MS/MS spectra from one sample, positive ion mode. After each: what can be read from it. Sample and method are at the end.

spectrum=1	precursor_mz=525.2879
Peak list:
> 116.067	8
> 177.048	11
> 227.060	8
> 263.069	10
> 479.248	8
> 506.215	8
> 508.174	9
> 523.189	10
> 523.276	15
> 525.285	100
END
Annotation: No confident match or formula. Retention 170 s.

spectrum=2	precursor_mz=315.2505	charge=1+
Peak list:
> 81.069	16 C6H9+
> 95.084	23 C7H11+
> 109.100	12 C8H13+
> 123.115	15 C9H15+ (C9H20O4 lost)
> 137.130	11
> 261.219	25 C18H29O+ (3 H2O lost)
> 279.229	100 C18H31O2+ (2 H2O lost)
> 280.232	21
> 297.241	34 C18H33O3+ (H2O lost)
> 298.244	13
END
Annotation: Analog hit: 1beta,3alpha,7alpha-Trihydroxy-5beta-cholan-24-oic Acid | CC(CCC(=O)O)C1CCC2C3C(O)CC4CC(O)CC(O)C4(C)C3CCC12C | [M+H-H2O]+ | delta -76.0313 | -C6H4. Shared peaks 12, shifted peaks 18. Ion formula C18H35O4+. The scaffold is a hypothesis. Retention 369 s.

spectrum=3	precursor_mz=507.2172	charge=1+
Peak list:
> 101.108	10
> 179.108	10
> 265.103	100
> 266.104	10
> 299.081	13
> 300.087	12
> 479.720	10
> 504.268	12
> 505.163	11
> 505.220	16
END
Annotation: C24H36NaO10+; most likely C12H18O5 as [2M+Na]+. No structure assigned. This ion alone may not settle the call. Confidence 0.91. Retention 162 s.

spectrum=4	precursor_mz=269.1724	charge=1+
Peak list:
> 107.085	4 C8H11+ (C7H14O4 lost)
> 135.079	4 C9H11O+ (C6H14O3 lost)
> 179.105	6 C11H15O2+ (C4H10O2 lost)
> 189.128	5
> 191.069	16
> 193.118	6
> 205.157	5 C14H21O+ (CH2O2 + H2O lost)
> 233.151	13 C15H21O2+ (2 H2O lost)
> 251.162	18 C15H23O3+ (H2O lost)
> 269.173	100 C15H25O4+ (precursor)
END
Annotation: C15H25O4+; most likely C15H24O4 as [M+H]+. No structure assigned. Confidence 0.92. Retention 144 s.

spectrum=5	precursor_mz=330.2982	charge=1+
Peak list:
> 75.062	4
> 264.266	5 C18H34N+ (CH6O3 lost)
> 270.274	2 C17H36NO+ (C2H4O2 lost)
> 280.147	3
> 282.275	11 C18H36NO+ (CH4O2 lost)
> 283.284	4
> 300.287	5 C18H38NO2+ (CH2O lost)
> 312.285	15 C19H38NO2+ (H2O lost)
> 313.300	2
> 330.297	100 C19H40NO3+ (precursor)
END
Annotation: Ion formula C19H40NO3+; adduct and structure open. Confidence 0.96. Retention 426 s.

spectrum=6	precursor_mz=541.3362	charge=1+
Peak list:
> 129.137	7 C7H17N2+
> 151.072	4 C7H9N3O+•
> 163.075	3 C10H11O2+
> 191.068	32 C11H11O3+
> 192.070	5
> 248.123	3 C9H18N3O5+
> 319.203	3 C23H27O+
> 360.222	3 C20H30N3O3+ (C10H15NO2 lost)
> 377.252	6
> 541.337	100 C30H45N4O5+ (precursor)
END
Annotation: C30H45N4O5+; most likely C30H44N4O5 as [M+H]+. No structure assigned. Confidence 0.91. Retention 142 s.

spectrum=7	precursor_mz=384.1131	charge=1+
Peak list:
> 136.062	5
> 162.075	15
> 188.055	10 C8H6N5O+ (C6H12O7 lost)
> 192.049	7
> 206.066	6 C8H8N5O2+ (C6H10O6 lost)
> 252.070	100 C9H10N5O4+ (C5H8O4 lost)
> 253.077	6
> 382.156	6
> 382.186	5
> 384.113	94 C14H18N5O8+ (precursor)
END
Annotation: C14H17N5O8, [M+H]+: S-N6-succinyladenosine or an isomer (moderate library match). O=C(O)CC(Nc1ncnc2c1ncn2C1OC(CO)C(O)C1O)C(=O)O. Retention 109 s.

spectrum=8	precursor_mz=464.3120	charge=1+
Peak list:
> 142.025	2
> 155.009	3 C3H8O5P+
> 198.049	2 C5H13NO5P+
> 292.298	25 C20H38N+ (C3H9O6P lost)
> 293.302	5
> 310.310	7
> 313.270	3
> 327.285	3
> 446.301	5 C23H45NO5P+ (H2O lost)
> 464.312	100 C23H47NO6P+ (precursor)
END
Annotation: [M+H]+ of C23H46NO6P. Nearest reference: LPE O-18:2; the fit is partial. Retention 477 s.

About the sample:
Species: Mus musculus
Mass spectrometer: maXis
Preparation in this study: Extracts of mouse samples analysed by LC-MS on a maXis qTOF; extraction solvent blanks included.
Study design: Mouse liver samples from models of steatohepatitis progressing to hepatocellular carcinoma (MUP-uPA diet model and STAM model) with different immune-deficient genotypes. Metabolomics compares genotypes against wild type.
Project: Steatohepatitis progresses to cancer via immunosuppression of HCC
